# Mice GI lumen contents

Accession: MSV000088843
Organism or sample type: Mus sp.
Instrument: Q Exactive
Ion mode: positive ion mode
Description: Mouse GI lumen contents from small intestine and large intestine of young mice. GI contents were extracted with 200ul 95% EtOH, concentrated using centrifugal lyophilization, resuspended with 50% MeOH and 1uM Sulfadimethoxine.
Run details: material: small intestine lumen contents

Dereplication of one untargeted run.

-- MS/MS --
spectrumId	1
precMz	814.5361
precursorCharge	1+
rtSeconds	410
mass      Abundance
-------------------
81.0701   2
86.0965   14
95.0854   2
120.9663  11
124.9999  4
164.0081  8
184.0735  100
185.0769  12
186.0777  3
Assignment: Composition C45H78NNaO8P+; not identified further. Another ion of the same compound would help confirm this.
Annotated peaks: 86.0965 C5H12N+; 164.0081 C2H8NNaO4P+

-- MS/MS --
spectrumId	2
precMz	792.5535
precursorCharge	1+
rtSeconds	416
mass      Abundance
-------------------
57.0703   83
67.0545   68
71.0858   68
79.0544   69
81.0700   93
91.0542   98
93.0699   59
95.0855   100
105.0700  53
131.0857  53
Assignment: Composition C45H79NO8P+; not identified further.
Annotated peaks: 57.0703 C4H9+; 67.0545 C5H7+; 71.0858 C5H11+; 79.0544 C6H7+; 81.0700 C6H9+; 91.0542 C7H7+; 93.0699 C7H9+; 95.0855 C7H11+; 105.0700 C8H9+; 131.0857 C10H11+

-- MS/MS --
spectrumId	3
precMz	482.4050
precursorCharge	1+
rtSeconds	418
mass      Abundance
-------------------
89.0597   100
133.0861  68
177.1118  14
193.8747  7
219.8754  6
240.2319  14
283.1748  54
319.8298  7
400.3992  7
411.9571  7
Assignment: C25H56NO7+; most likely C25H52O7 as [M+NH4]+. No structure assigned.
Possible structures for C25H52O7 [M+NH4]+ (probability): CCCCCCCCCCCCCOCCOCCOCCOCCOCCOCCO, p=0.28; CCCCCCCCCCCC(C)OCCOCCOCCOCCOCCOCCO (in silico), p=0.06; other, p=0.66
Annotated peaks: 240.2319 C15H30NO+; 283.1748 C12H27O7+

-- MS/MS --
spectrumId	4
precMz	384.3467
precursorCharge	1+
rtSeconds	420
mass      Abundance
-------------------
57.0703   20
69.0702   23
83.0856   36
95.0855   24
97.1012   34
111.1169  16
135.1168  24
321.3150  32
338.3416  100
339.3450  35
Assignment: C23H46NO3+; most likely C23H45NO3 as [M+H]+. No structure assigned.
Possible structures for C23H45NO3 [M+H]+ (probability): 23-amino-23-oxotricosanoic acid, NC(=O)CCCCCCCCCCCCCCCCCCCCCC(=O)O, p=0.14; other, p=0.86
Annotated peaks: 57.0703 C4H9+; 69.0702 C5H9+; 83.0856 C6H11+; 95.0855 C7H11+; 97.1012 C7H13+; 111.1169 C8H15+; 135.1168 C10H15+; 321.3150 C22H41O+ loss of CH5NO2; 338.3416 C22H44NO+ loss of CH2O2

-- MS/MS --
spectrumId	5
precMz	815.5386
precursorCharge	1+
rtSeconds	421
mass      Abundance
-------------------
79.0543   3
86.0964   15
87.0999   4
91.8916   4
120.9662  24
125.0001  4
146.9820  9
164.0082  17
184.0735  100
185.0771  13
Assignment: Not annotated.

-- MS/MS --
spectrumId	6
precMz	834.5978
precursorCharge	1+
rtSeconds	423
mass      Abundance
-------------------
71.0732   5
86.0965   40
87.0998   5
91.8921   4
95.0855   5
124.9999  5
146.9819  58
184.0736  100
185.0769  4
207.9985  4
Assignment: Lipid PC 40:6 (C48H84NO8P, [M+H]+); chains and positions are not fixed.
Annotated peaks: 86.0965 C5H12N+; 95.0855 C7H11+; 124.9999 C2H6O4P+; 184.0736 C5H15NO4P+

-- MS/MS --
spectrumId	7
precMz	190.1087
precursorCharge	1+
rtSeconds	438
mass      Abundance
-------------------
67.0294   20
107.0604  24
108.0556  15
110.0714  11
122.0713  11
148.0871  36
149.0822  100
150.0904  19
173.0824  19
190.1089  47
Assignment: Composition C9H12N5+; not identified further.
Annotated peaks: 67.0294 C3H3N2+; 107.0604 C6H7N2+ loss of C3H5N3; 108.0556 C5H6N3+ loss of C4H6N2; 110.0714 C5H8N3+ loss of C4H4N2; 122.0713 C6H8N3+ loss of C3H4N2; 148.0871 C8H10N3+ loss of CH2N2; 149.0822 C7H9N4+ loss of C2H3N; 150.0904 C7H10N4+•; 173.0824 C9H9N4+ loss of NH3; 190.1089 C9H12N5+ (precursor)

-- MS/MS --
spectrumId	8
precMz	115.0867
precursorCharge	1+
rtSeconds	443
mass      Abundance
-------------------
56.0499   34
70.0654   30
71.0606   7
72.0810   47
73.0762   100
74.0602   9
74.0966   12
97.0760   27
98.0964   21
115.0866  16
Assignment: C5H11N2O+; most likely C5H10N2O as [M+H]+. No structure assigned.
Annotated peaks: 56.0499 C3H6N+ loss of C2H5NO; 70.0654 C4H8N+ loss of CH3NO; 71.0606 C3H7N2+ loss of C2H4O; 72.0810 C4H10N+ loss of HNCO; 73.0762 C3H9N2+ loss of C2H2O; 74.0602 C3H8NO+ loss of C2H3N; 97.0760 C5H9N2+ loss of H2O; 115.0866 C5H11N2O+ (precursor)

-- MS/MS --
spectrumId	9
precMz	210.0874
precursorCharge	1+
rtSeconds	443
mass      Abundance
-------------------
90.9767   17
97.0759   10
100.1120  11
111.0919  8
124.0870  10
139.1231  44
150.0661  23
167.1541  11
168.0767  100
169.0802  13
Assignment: Composition C9H12N3O3+; not identified further.
Annotated peaks: 97.0759 C5H9N2+; 111.0919 C6H11N2+ loss of C3HNO3; 124.0870 C6H10N3+ loss of C3H2O3; 150.0661 C7H8N3O+ loss of C2H4O2; 168.0767 C7H10N3O2+ loss of C2H2O

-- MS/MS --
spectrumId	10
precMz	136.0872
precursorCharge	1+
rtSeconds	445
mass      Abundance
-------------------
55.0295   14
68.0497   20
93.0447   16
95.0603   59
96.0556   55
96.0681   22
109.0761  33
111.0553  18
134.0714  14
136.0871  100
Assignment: Composition C7H10N3+; not identified further.
Annotated peaks: 55.0295 C2H3N2+ loss of C5H7N; 68.0497 C4H6N+ loss of C3H4N2; 93.0447 C5H5N2+ loss of C2H5N; 95.0603 C5H7N2+ loss of C2H3N; 96.0556 C4H6N3+ loss of C3H4; 109.0761 C6H9N2+ loss of HCN; 136.0871 C7H10N3+ (precursor)

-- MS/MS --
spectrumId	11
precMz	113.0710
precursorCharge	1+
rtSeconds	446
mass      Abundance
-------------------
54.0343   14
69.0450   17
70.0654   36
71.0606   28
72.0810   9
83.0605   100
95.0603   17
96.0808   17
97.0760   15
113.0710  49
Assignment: C5H9N2O+; most likely C5H8N2O as [M+H]+. No structure assigned.
Annotated peaks: 54.0343 C3H4N+ loss of C2H5NO; 69.0450 C3H5N2+ loss of C2H4O; 70.0654 C4H8N+ loss of HNCO; 71.0606 C3H7N2+ loss of C2H2O; 83.0605 C4H7N2+ loss of CH2O; 95.0603 C5H7N2+ loss of H2O; 113.0710 C5H9N2O+ (precursor)

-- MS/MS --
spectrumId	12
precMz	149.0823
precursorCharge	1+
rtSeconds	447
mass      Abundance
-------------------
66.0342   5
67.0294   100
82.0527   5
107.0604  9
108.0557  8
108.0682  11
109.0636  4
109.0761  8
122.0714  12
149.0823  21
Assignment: Composition C7H9N4+; not identified further.
Annotated peaks: 66.0342 C4H4N+ loss of C3H5N3; 67.0294 C3H3N2+ loss of C4H6N2; 107.0604 C6H7N2+ loss of CH2N2; 108.0557 C5H6N3+ loss of C2H3N; 108.0682 C6H8N2+•; 109.0761 C6H9N2+ loss of CN2; 122.0714 C6H8N3+ loss of HCN; 149.0823 C7H9N4+ (precursor)

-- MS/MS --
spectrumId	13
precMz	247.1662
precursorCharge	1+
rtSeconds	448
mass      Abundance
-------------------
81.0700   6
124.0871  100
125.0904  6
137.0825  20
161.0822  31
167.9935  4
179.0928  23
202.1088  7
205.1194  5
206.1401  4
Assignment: Composition C12H19N6+; not identified further.
Annotated peaks: 81.0700 C6H9+; 124.0871 C6H10N3+; 137.0825 C6H9N4+; 161.0822 C8H9N4+ loss of C4H10N2; 202.1088 C10H12N5+ loss of C2H7N; 205.1194 C9H13N6+ loss of C3H6; 206.1401 C10H16N5+ loss of C2H3N

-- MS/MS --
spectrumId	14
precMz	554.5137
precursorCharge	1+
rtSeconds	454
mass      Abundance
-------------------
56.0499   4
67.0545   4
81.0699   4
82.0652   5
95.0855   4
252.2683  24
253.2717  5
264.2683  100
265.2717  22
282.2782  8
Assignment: C34H68NO4+; most likely C34H67NO4 as [M+H]+. No structure assigned.
Annotated peaks: 81.0699 C6H9+; 82.0652 C5H8N+; 252.2683 C17H34N+; 264.2683 C18H34N+; 282.2782 C18H36NO+

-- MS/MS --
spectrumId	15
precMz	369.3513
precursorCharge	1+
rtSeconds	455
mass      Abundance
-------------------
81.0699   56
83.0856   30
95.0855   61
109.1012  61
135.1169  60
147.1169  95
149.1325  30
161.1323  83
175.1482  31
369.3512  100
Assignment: Composition C27H45+; not identified further.
Annotated peaks: 81.0699 C6H9+; 83.0856 C6H11+; 95.0855 C7H11+; 109.1012 C8H13+; 135.1169 C10H15+; 147.1169 C11H15+; 149.1325 C11H17+; 161.1323 C12H17+; 175.1482 C13H19+; 369.3512 C27H45+ (precursor)

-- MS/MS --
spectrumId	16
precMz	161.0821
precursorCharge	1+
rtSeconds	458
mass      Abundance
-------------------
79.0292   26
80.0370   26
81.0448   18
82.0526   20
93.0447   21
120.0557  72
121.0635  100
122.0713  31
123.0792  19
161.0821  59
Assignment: Composition C8H9N4+; not identified further.
Annotated peaks: 79.0292 C4H3N2+ loss of C4H6N2; 80.0370 C4H4N2+•; 81.0448 C4H5N2+ loss of C4H4N2; 93.0447 C5H5N2+ loss of C3H4N2; 120.0557 C6H6N3+ loss of C2H3N; 121.0635 C6H7N3+•; 122.0713 C6H8N3+ loss of C2HN; 161.0821 C8H9N4+ (precursor)

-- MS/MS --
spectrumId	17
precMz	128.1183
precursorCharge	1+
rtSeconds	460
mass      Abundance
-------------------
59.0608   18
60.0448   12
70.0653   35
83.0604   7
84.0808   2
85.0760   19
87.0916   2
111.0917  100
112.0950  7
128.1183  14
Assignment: Composition C6H14N3+; not identified further.
Possible structures for C6H13N3 [M+H]+ (probability): 2-(2-methyl-4,5-dihydroimidazol-1-yl)ethanamine, CC1=NCCN1CCN, p=0.10; other, p=0.90
Annotated peaks: 59.0608 C2H7N2+ loss of C4H7N; 70.0653 C4H8N+ loss of C2H6N2; 83.0604 C4H7N2+ loss of C2H7N; 85.0760 C4H9N2+ loss of C2H5N; 111.0917 C6H11N2+ loss of NH3; 128.1183 C6H14N3+ (precursor)

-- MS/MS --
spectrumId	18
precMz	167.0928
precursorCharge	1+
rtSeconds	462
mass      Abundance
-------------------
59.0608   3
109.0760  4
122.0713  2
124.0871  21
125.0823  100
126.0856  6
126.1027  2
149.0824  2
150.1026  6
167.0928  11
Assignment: C7H11N4O+; most likely C7H10N4O as [M+H]+. No structure assigned.
Possible structures for C7H10N4O [M+H]+ (probability): CC(=O)Nc1nc(C)nc(C)n1 (in silico), p=0.06; CC(=O)Nc1nnc(C)c(C)n1 (in silico), p=0.05; N-[6-(methylamino)pyrimidin-4-yl]acetamide, CNc1cc(NC(C)=O)ncn1, p=0.04; other, p=0.85
Annotated peaks: 124.0871 C6H10N3+ loss of HNCO; 125.0823 C5H9N4+ loss of C2H2O; 167.0928 C7H11N4O+ (precursor)

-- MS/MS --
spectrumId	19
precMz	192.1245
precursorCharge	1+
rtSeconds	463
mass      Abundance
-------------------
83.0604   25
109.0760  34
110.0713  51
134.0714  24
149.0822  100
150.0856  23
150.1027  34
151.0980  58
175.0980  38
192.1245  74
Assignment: Composition C9H14N5+; not identified further.
Annotated peaks: 83.0604 C4H7N2+; 109.0760 C6H9N2+ loss of C3H5N3; 110.0713 C5H8N3+ loss of C4H6N2; 134.0714 C7H8N3+ loss of C2H6N2; 149.0822 C7H9N4+ loss of C2H5N; 150.1027 C8H12N3+ loss of CH2N2; 151.0980 C7H11N4+ loss of C2H3N; 175.0980 C9H11N4+ loss of NH3; 192.1245 C9H14N5+ (precursor)

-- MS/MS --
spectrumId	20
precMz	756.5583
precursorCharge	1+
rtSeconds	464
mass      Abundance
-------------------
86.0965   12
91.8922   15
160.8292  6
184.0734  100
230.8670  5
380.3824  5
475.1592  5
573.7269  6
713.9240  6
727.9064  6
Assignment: Unassigned.

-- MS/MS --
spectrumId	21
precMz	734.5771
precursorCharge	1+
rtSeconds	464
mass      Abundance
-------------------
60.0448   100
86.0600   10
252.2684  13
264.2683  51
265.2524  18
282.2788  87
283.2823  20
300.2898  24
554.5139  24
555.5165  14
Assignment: C40H80NO10+; most likely C40H79NO10 as [M+H]+. No structure assigned.
Annotated peaks: 60.0448 C2H6NO+; 86.0600 C4H8NO+; 252.2684 C17H34N+; 264.2683 C18H34N+; 265.2524 C18H33O+; 282.2788 C18H36NO+; 300.2898 C18H38NO2+; 554.5139 C34H68NO4+

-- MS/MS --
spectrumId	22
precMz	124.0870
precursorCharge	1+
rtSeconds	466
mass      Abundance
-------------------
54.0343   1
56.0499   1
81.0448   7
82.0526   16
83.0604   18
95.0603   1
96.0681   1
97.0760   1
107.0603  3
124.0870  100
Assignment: Composition C6H10N3+; not identified further.
Annotated peaks: 54.0343 C3H4N+ loss of C3H6N2; 56.0499 C3H6N+ loss of C3H4N2; 81.0448 C4H5N2+ loss of C2H5N; 83.0604 C4H7N2+ loss of C2H3N; 97.0760 C5H9N2+ loss of HCN; 107.0603 C6H7N2+ loss of NH3; 124.0870 C6H10N3+ (precursor)

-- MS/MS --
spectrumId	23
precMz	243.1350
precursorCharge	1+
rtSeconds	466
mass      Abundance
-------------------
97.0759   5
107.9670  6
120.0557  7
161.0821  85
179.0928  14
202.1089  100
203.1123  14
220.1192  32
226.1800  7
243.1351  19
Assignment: Composition C12H15N6+; not identified further. Another ion of the same compound would help confirm this.
Annotated peaks: 97.0759 C5H9N2+; 120.0557 C6H6N3+; 161.0821 C8H9N4+ loss of C4H6N2; 202.1089 C10H12N5+ loss of C2H3N; 243.1351 C12H15N6+ (precursor)

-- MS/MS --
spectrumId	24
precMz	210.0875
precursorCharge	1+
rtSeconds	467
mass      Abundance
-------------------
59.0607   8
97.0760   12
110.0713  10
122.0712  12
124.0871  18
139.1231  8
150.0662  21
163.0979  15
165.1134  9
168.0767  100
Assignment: Composition C9H12N3O3+; not identified further.
Annotated peaks: 59.0607 C2H7N2+; 97.0760 C5H9N2+; 110.0713 C5H8N3+; 122.0712 C6H8N3+ loss of C3H4O3; 124.0871 C6H10N3+ loss of C3H2O3; 150.0662 C7H8N3O+ loss of C2H4O2; 168.0767 C7H10N3O2+ loss of C2H2O

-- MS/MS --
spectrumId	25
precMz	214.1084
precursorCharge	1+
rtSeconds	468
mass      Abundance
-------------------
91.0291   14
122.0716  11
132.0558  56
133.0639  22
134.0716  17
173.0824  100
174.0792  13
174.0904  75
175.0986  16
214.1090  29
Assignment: Composition C11H12N5+; not identified further.
Annotated peaks: 91.0291 C5H3N2+; 122.0716 C6H8N3+ loss of C5H4N2; 132.0558 C7H6N3+ loss of C4H6N2; 133.0639 C7H7N3+•; 134.0716 C7H8N3+ loss of C4H4N2; 173.0824 C9H9N4+ loss of C2H3N; 174.0904 C9H10N4+•; 175.0986 C9H11N4+ loss of C2HN; 214.1090 C11H12N5+ (precursor)

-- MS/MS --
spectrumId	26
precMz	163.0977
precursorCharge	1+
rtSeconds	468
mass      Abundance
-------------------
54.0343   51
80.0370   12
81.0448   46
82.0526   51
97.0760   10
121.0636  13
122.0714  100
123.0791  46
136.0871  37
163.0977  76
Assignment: Composition C8H11N4+; not identified further.
Annotated peaks: 54.0343 C3H4N+; 80.0370 C4H4N2+•; 81.0448 C4H5N2+ loss of C4H6N2; 97.0760 C5H9N2+ loss of C3H2N2; 121.0636 C6H7N3+•; 122.0714 C6H8N3+ loss of C2H3N; 123.0791 C6H9N3+•; 136.0871 C7H10N3+ loss of HCN; 163.0977 C8H11N4+ (precursor)

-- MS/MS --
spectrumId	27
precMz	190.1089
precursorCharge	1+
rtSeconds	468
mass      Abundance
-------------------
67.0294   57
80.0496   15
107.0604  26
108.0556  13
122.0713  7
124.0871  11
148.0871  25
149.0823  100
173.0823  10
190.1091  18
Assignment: Composition C9H12N5+; not identified further.
Annotated peaks: 67.0294 C3H3N2+; 80.0496 C5H6N+; 107.0604 C6H7N2+ loss of C3H5N3; 108.0556 C5H6N3+ loss of C4H6N2; 122.0713 C6H8N3+ loss of C3H4N2; 124.0871 C6H10N3+ loss of C3H2N2; 148.0871 C8H10N3+ loss of CH2N2; 149.0823 C7H9N4+ loss of C2H3N; 173.0823 C9H9N4+ loss of NH3; 190.1091 C9H12N5+ (precursor)

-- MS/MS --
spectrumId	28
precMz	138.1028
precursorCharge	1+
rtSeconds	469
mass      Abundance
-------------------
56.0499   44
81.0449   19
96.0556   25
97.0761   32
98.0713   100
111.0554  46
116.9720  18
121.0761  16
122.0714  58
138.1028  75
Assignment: Composition C7H12N3+; not identified further.
Annotated peaks: 56.0499 C3H6N+ loss of C4H6N2; 81.0449 C4H5N2+ loss of C3H7N; 96.0556 C4H6N3+ loss of C3H6; 97.0761 C5H9N2+ loss of C2H3N; 98.0713 C4H8N3+ loss of C3H4; 121.0761 C7H9N2+ loss of NH3; 122.0714 C6H8N3+ loss of CH4; 138.1028 C7H12N3+ (precursor)

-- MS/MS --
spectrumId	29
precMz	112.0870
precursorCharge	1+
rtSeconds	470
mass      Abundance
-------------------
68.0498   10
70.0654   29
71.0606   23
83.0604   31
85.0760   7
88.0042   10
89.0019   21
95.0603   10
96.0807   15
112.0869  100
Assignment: Composition C5H10N3+; not identified further.
Annotated peaks: 68.0498 C4H6N+ loss of CH4N2; 70.0654 C4H8N+ loss of CH2N2; 71.0606 C3H7N2+ loss of C2H3N; 83.0604 C4H7N2+ loss of CH3N; 85.0760 C4H9N2+ loss of HCN; 95.0603 C5H7N2+ loss of NH3; 112.0869 C5H10N3+ (precursor)

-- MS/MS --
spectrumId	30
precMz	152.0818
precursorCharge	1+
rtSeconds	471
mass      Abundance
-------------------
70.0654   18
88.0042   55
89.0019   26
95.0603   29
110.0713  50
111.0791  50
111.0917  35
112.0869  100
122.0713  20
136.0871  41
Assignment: Composition C7H10N3O+; not identified further.
Annotated peaks: 70.0654 C4H8N+ loss of C3H2N2O; 95.0603 C5H7N2+ loss of C2H3NO; 110.0713 C5H8N3+ loss of C2H2O; 122.0713 C6H8N3+ loss of CH2O
